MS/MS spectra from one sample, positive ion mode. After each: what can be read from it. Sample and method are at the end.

{"id": "F1", "selected_ion_mz": 381.1880, "charge_state": "1+", "Mz": [93.068,121.101,122.105,143.104,161.127,177.136,179.145,237.143,261.147,319.147,321.167,323.143,379.172,381.187], "I": [322,1009,325,207,174,174,222,203,359,451,1533,266,824,9999], "ion": ["","C9H13+","","","","","","","","","C16H26NaO5+ (loss of C2H4O2)","","","C18H30NaO7+ precursor"]}
Result: Composition C18H30NaO7+; not identified further. It comes off at 4.7 min.

{"id": "F2", "selected_ion_mz": 333.2629, "charge_state": "1+", "Mz": [81.069,91.053,93.070,95.086,109.101,113.095,127.113,135.113,139.110,167.142,187.133,279.230,280.235,297.242], "I": [1986,806,1122,1367,1194,1927,2173,1323,906,1295,2776,9999,2993,1957], "ion": ["","C7H7+","C7H9+","","C8H13+","C7H13O+","","","","C11H19O+","C10H19O3+","C18H31O2+ (loss of 3 H2O)","","C18H33O3+ (loss of 2 H2O)"]}
Result: C18H37O5+; most likely C18H36O5 as [M+H]+. No structure assigned. It comes off at 4.8 min.
Candidates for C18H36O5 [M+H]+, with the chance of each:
- 10,11,12-trihydroxyoctadecanoic acid, CCCCCCC(O)C(O)C(O)CCCCCCCCC(=O)O, p=0.09
- 9,11,12-trihydroxyoctadecanoic acid, CCCCCCC(O)C(O)CC(O)CCCCCCCC(=O)O, p=0.04
- 9,10,12-trihydroxyoctadecanoic acid, CCCCCCC(O)CC(O)C(O)CCCCCCCC(=O)O, p=0.04
- Isophloionolic acid, O=C(O)CCCCCCCC(O)C(O)CCCCCCCCO, p=0.03
- not listed, p=0.80

{"id": "F3", "selected_ion_mz": 325.1622, "charge_state": "1+", "Mz": [81.071,83.008,95.084,123.116,135.119,141.134,243.158,263.163,264.163,265.142,266.137,314.919,323.183,325.162], "I": [773,193,169,2323,186,128,152,368,230,1540,203,142,1310,9999], "ion": ["","","","C9H15+","","","C13H23O4+ (loss of C2H3NaO2)","C14H24NaO3+ (loss of CH2O3)","","C13H22NaO4+ (loss of C2H4O2)","","","","C15H26NaO6+ precursor"]}
Result: C15H26NaO6+; most likely C15H26O6 as [M+Na]+. No structure assigned. It comes off at 5.1 min.
Candidates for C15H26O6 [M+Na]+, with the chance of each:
- 2,2-bis(acetyloxymethyl)heptyl acetate, CCCCCC(COC(C)=O)(COC(C)=O)COC(C)=O, p=0.08
- (3,6-diacetyloxy-2,4-dimethylheptyl) acetate, CC(=O)OCC(C)C(OC(C)=O)C(C)CC(C)OC(C)=O, p=0.08
- not listed, p=0.84

{"id": "F4", "selected_ion_mz": 378.2130, "charge_state": "1+", "Mz": [79.056,93.070,121.100,122.104,135.114,139.111,161.129,177.127,237.148,239.166,241.147,301.166,302.171,319.152], "I": [724,3149,9999,1916,630,670,778,1474,2239,2413,858,5214,1957,2427], "ion": ["","C7H9+","C9H13+","","","C9H15O+","","C12H17O+","C14H21O3+","","","C15H25O6+ (loss of C2H7NO2)","",""]}
Result: C17H32NO8+; most likely C17H28O8 as [M+NH4]+. No structure assigned. Likely class: Carboxylic acids and derivatives. It comes off at 4.7 min.
Candidates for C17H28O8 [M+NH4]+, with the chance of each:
- [5-acetyloxy-3,3-bis(2-acetyloxyethyl)pentyl] acetate, CC(=O)OCCC(CCOC(C)=O)(CCOC(C)=O)CCOC(C)=O, p=0.14
- 4,6,8-triacetyloxynonan-2-yl acetate, CC(=O)OC(C)CC(CC(CC(C)OC(C)=O)OC(C)=O)OC(C)=O, p=0.11
- [(2R,3R,4R,5S)-3,4,5-triacetyloxynonan-2-yl] acetate, CCCCC(OC(C)=O)C(OC(C)=O)C(OC(C)=O)C(C)OC(C)=O, p=0.06
- CC(=O)OCC(CCCCCC(COC(C)=O)OC(C)=O)OC(C)=O (in silico), p=0.03
- not listed, p=0.66

{"id": "F5", "selected_ion_mz": 378.2118, "charge_state": "1+", "Mz": [79.052,93.070,121.101,161.133,177.128,179.143,181.121,239.159,241.143,299.190,301.163,302.166,319.156,321.171], "I": [1759,1658,9999,3049,1256,2563,1390,2462,1022,1742,8979,1373,954,1273], "ion": ["","C7H9+","C9H13+","C12H17+","","C12H19O+","","","C13H21O4+","","C15H25O6+ (loss of C2H7NO2)","","",""]}
Result: C17H32NO8+; most likely C17H28O8 as [M+NH4]+. No structure assigned. Likely class: Carboxylic acids and derivatives. It comes off at 4.7 min.
Candidates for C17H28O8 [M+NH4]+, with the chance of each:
- [5-acetyloxy-3,3-bis(2-acetyloxyethyl)pentyl] acetate, CC(=O)OCCC(CCOC(C)=O)(CCOC(C)=O)CCOC(C)=O, p=0.14
- 4,6,8-triacetyloxynonan-2-yl acetate, CC(=O)OC(C)CC(CC(CC(C)OC(C)=O)OC(C)=O)OC(C)=O, p=0.11
- [(2R,3R,4R,5S)-3,4,5-triacetyloxynonan-2-yl] acetate, CCCCC(OC(C)=O)C(OC(C)=O)C(OC(C)=O)C(C)OC(C)=O, p=0.06
- CC(=O)OCC(CCCCCC(COC(C)=O)OC(C)=O)OC(C)=O (in silico), p=0.03
- not listed, p=0.66

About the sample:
Species: Homo sapiens
Instrument: maXis impact HD
Study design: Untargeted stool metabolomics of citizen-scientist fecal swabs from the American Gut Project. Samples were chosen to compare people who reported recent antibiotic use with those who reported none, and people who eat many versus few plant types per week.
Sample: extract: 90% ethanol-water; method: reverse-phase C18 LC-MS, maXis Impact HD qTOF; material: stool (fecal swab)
Title: American Gut Phase 1 - Metabolomics
Repository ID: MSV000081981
